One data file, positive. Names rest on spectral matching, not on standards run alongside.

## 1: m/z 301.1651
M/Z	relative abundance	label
107.0854	637	C8H11+
117.0699	91	C9H9+
135.0808	1000	C9H11O+
136.0844	78
163.0760	933	C10H11O2+
164.0798	153
167.1070	163	C10H15O2+
177.0908	69
181.1219	981	C11H17O2+
182.1272	178
191.1075	155	C12H15O2+
195.1021	230	C11H15O3+
209.1167	459	C12H17O3+ (C3H8O3 lost)
210.1215	72
241.1433	805	C13H21O4+ (C2H4O2 lost)
242.1476	146
269.1396	467
270.1407	129
ID: Ion C15H25O6+, likely [M+H]+ of C15H24O6; structure open. (p = 0.97). Retention time: 332 s.

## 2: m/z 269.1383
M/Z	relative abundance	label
107.0853	775	C8H11+
117.0692	60	C9H9+
135.0806	1000	C9H11O+
136.0820	75
163.0750	838	C10H11O2+
164.0789	133
167.1069	111	C10H15O2+
177.0891	59
181.1219	727	C11H17O2+ (C3H4O3 lost)
182.1274	81
191.1058	108	C12H15O2+ (C2H6O3 lost)
195.1016	145	C11H15O3+ (C3H6O2 lost)
196.1041	42
209.1174	225	C12H17O3+ (C2H4O2 lost)
241.1467	151
ID: Composition C14H21O5+; not identified further. (p = 1.00). Retention time: 334 s.

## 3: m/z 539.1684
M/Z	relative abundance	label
281.0789	1000	C15H14NaO4+
282.0837	159
299.0917	173	C17H15O5+
300.0956	54
ID: Composition C30H28NaO8+; not identified further. (p = 0.99). Retention time: 368 s.

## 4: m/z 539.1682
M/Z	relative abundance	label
281.0791	1000	C15H14NaO4+
282.0821	188
299.0887	175	C15H16NaO5+
ID: Composition C30H28NaO8+; not identified further. (p = 0.99). Retention time: 345 s.

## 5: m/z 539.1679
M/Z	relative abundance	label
277.1429	75	C16H21O4+
281.0790	1000	C15H14NaO4+
282.0797	157
299.0878	136	C15H16NaO5+
ID: Composition C30H28NaO8+; not identified further. (p = 0.99). Retention time: 367 s.

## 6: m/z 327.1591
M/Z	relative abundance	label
155.0862	61	C12H11+
183.0770	36
203.0346	32	C11H7O4+
211.0752	66	C14H11O2+
213.0537	62	C13H9O3+
227.0692	31
239.0704	277	C15H11O3+ (C5H12O lost)
240.0759	29
241.0494	82	C14H9O4+ (C6H14 lost)
241.0841	28
253.0858	79	C16H13O3+ (C4H10O lost)
255.0668	73
259.0959	60	C15H15O4+ (C5H8 lost)
271.0956	226	C16H15O4+ (C4H8 lost)
272.1007	31
285.1113	162	C17H17O4+ (C3H6 lost)
297.1121	151	C18H17O4+ (C2H6 lost)
327.1582	1000	C20H23O4+ (precursor)
ID: Ion C20H23O4+, likely [M+H]+ of C20H22O4; structure open. (p = 0.98). Retention time: 375 s.
Possible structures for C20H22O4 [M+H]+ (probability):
- Dentatin, C=CC(C)(C)c1c2c(c(OC)c3ccc(=O)oc13)C=CC(C)(C)O2 (29%)
- C=CC(C)(C)c1c(OC)c2c(c3ccc(=O)oc13)OC(C)(C)C=C2 (17%)
- not listed (54%)

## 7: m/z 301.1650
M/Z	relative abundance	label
107.0855	388	C8H11+
135.0808	1000	C9H11O+
136.0847	72
163.0749	770	C10H11O2+
167.1080	58
175.0375	130
177.0911	59
181.1230	584	C11H17O2+
182.1257	59
191.1039	53
195.1004	250
209.1196	347
227.1254	82
231.0966	59
241.1433	704	C13H21O4+ (C2H4O2 lost)
242.1478	162
269.1395	180
287.0787	50
ID: Ion C15H25O6+, likely [M+H]+ of C15H24O6; structure open. (p = 0.95). Retention time: 336 s.

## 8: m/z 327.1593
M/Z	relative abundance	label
183.0802	59	C13H11O+
203.0329	50	C11H7O4+
211.0763	90	C14H11O2+
213.0540	63	C13H9O3+
227.0703	54	C14H11O3+
239.0697	234	C15H11O3+ (C5H12O lost)
240.0736	75
241.0497	153	C14H9O4+ (C6H14 lost)
255.0621	90
256.0715	54
259.0948	56
268.0721	251
271.0965	300	C16H15O4+ (C4H8 lost)
285.1127	148	C17H17O4+ (C3H6 lost)
296.0676	221
297.1109	251	C18H17O4+ (C2H6 lost)
314.0772	148
327.1599	1000	C20H23O4+ (precursor)
ID: Ion C20H23O4+, likely [M+H]+ of C20H22O4; structure open. (p = 0.96). Retention time: 365 s.
Possible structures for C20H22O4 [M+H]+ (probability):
- Dentatin, C=CC(C)(C)c1c2c(c(OC)c3ccc(=O)oc13)C=CC(C)(C)O2 (10%)
- C=CC(C)(C)c1c(OC)c2c(c3ccc(=O)oc13)OC(C)(C)C=C2 (9%)
- not listed (81%)

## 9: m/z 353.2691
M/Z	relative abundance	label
81.0697	149	C6H9+
95.0857	149	C7H11+
109.1014	143	C8H13+
121.1015	120	C9H13+
123.1168	119	C9H15+
131.0857	76	C10H11+
135.1167	80	C10H15+
137.1329	64	C10H17+
149.1324	101	C11H17+
159.1175	68	C12H15+
163.1479	93	C12H19+
173.1331	77	C13H17+
243.2119	245
261.2221	1000	C18H29O+ (C3H8O3 lost)
262.2259	187
279.2339	83
335.2591	212	C21H35O3+ (H2O lost)
353.2690	781	C21H37O4+ (precursor)
ID: Composition C21H37O4+; not identified further. Class: Fatty Acyls. (p = 1.00). Retention time: 371 s.

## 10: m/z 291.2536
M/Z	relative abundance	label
85.1004	495	C6H13+
86.1071	116
89.0588	535
90.0628	94
99.1174	117	C7H15+
107.0858	79	C8H11+
133.0855	297
134.0918	64
151.0969	1000	C6H15O4+
152.0993	65
181.0612	60
230.0905	79
249.1460	84
251.0685	553
259.0981	98
279.0759	61
281.0782	92
291.2507	153	C16H35O4+ (precursor)
ID: Ion C16H35O4+, likely [M+H]+ of C16H34O4; structure open. Class: Organooxygen compounds. (p = 0.95). Retention time: 403 s.
Possible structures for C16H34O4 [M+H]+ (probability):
- 2-[2-(2-decoxyethoxy)ethoxy]ethanol, CCCCCCCCCCOCCOCCOCCO (15%)
- not listed (85%)

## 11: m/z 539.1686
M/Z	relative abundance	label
281.0784	1000	C15H14NaO4+
282.0817	264
299.0890	231	C15H16NaO5+
ID: Composition C30H28NaO8+; not identified further. (p = 0.99). Retention time: 365 s.

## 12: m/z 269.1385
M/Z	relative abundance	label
107.0859	626	C8H11+
117.0695	76	C9H9+
135.0802	1000	C9H11O+
136.0855	129
163.0755	909	C10H11O2+
164.0798	68
167.1066	140	C10H15O2+
181.1230	744	C11H17O2+ (C3H4O3 lost)
182.1254	166
191.1067	91	C12H15O2+ (C2H6O3 lost)
195.1009	127	C11H15O3+ (C3H6O2 lost)
209.1192	215
241.1444	152
ID: Composition C14H21O5+; not identified further. (p = 1.00). Retention time: 335 s.

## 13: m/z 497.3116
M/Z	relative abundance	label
81.0706	55	C6H9+
85.0287	101	C4H5O2+
91.0416	70
91.0518	80
95.0863	74	C7H11+
97.0291	126	C5H5O2+
109.1021	93	C8H13+
133.1014	92	C10H13+
159.1167	57	C12H15+
201.0766	60	C9H13O5+
259.0960	73	C15H15O4+
261.2145	59
335.2582	378	C21H35O3+
336.2678	111
461.2920	78
477.2188	73
479.2948	69
497.3110	1000	C27H45O8+ (precursor)
ID: Composition C27H45O8+; not identified further. (p = 0.91). Retention time: 370 s.

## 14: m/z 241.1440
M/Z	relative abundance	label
91.0545	108	C7H7+
107.0856	758	C8H11+
108.0871	120
117.0704	137	C9H9+
135.0799	1000	C9H11O+
136.0854	91
160.0414	280
163.0752	711	C10H11O2+ (C3H10O2 lost)
164.0781	72
167.1069	259	C10H15O2+ (C3H6O2 lost)
181.1220	755	C11H17O2+ (C2H4O2 lost)
182.1257	84
189.0556	115
191.1071	93	C12H15O2+ (CH6O2 lost)
195.1006	94	C11H15O3+ (C2H6O lost)
209.1164	227	C12H17O3+ (CH4O lost)
226.0519	81
241.1418	82	C13H21O4+ (precursor)
ID: Ion C13H21O4+, likely [M+H]+ of C13H20O4; structure open. (p = 0.93). Retention time: 333 s.

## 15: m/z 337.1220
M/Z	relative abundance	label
125.0151	579	C7H6Cl+ chlorobenzyl
126.0184	27
127.0120	128
194.0473	35	C9H9ClN3+
337.1227	1000	C19H18ClN4+ (precursor)
ID: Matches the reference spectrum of Fenbuconazole. Formula C19H17ClN4, ion [M+H]+, structure N#CC(CCc1ccc(Cl)cc1)(Cn1cncn1)c1ccccc1. (Phenylpropanoids and polyketides > Linear 1,3-diarylpropanoids). Retention time: 374 s.

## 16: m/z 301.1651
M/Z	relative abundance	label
93.0680	96
107.0854	68	C8H11+
121.0645	475	C8H9O+
123.0812	72	C8H11O+
135.0799	94	C9H11O+
149.0590	1000	C9H9O2+
150.0663	73
167.1067	467	C10H15O2+
175.0402	104
181.0864	152	C10H13O3+
181.1223	216	C11H17O2+
195.1023	661	C11H15O3+
196.1030	83
227.1297	241
241.1450	630
242.1482	212
255.1242	106
269.1382	300	C14H21O5+ (CH4O lost)
ID: Ion C15H25O6+, likely [M+H]+ of C15H24O6; structure open. (p = 0.98). Retention time: 346 s.

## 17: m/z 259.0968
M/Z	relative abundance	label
161.0604	14	C10H9O2+ (C5H6O2 lost)
173.0605	17	C11H9O2+ (C4H6O2 lost)
189.0540	39	C11H9O3+ (C4H6O lost)
201.0549	76	C12H9O3+ (C3H6O lost)
202.0277	15
203.0327	32
205.0491	59	C11H9O4+ (C4H6 lost)
213.0547	44	C13H9O3+ (C2H6O lost)
215.0696	15	C13H11O3+ (C2H4O lost)
217.0495	43	C12H9O4+ (C3H6 lost)
227.0701	110	C14H11O3+ (CH4O lost)
228.0735	22
229.0490	299	C13H9O4+ (C2H6 lost)
230.0531	43
241.0881	13
243.0666	25
244.0716	42
259.0968	1000	C15H15O4+ (precursor)
ID: Composition C15H15O4+; not identified further. Class: Coumarins and derivatives. (p = 1.00). Retention time: 351 s.

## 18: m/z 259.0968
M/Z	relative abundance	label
161.0597	14	C10H9O2+ (C5H6O2 lost)
173.0584	14
189.0548	45	C11H9O3+ (C4H6O lost)
201.0548	57	C12H9O3+ (C3H6O lost)
203.0340	14	C11H7O4+ (C4H8 lost)
205.0500	54	C11H9O4+ (C4H6 lost)
213.0557	39
217.0500	38	C12H9O4+ (C3H6 lost)
227.0704	117	C14H11O3+ (CH4O lost)
228.0725	27
229.0496	302	C13H9O4+ (C2H6 lost)
230.0545	35
243.0650	23	C14H11O4+ (CH4 lost)
244.0737	38	C14H12O4+•
259.0970	1000	C15H15O4+ (precursor)
ID: Composition C15H15O4+; not identified further. (p = 1.00). Retention time: 380 s.

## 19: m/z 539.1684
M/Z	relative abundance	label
260.1018	48
281.0801	1000	C17H13O4+
282.0810	138
299.0871	155
505.3148	66
ID: Composition C30H28NaO8+; not identified further. (p = 0.99). Retention time: 356 s.

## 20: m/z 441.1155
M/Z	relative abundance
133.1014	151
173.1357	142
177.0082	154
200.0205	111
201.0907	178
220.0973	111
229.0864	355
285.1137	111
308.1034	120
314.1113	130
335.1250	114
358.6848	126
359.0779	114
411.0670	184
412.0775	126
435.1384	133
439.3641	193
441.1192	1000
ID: No annotation. Retention time: 348 s.

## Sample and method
Sample origin: Citrus sinensis
MS platform: maXis 4G
Preparation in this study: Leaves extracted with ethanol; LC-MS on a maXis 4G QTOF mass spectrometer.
Study design: Leaf tissue of sweet orange trees from orchards was profiled by untargeted metabolomics. Trees include huanglongbing (greening) affected trees and survivor trees with modest decline.
This injection: method: maXis 4G LC-MS; material: leaf; extract: ethanol
Dataset: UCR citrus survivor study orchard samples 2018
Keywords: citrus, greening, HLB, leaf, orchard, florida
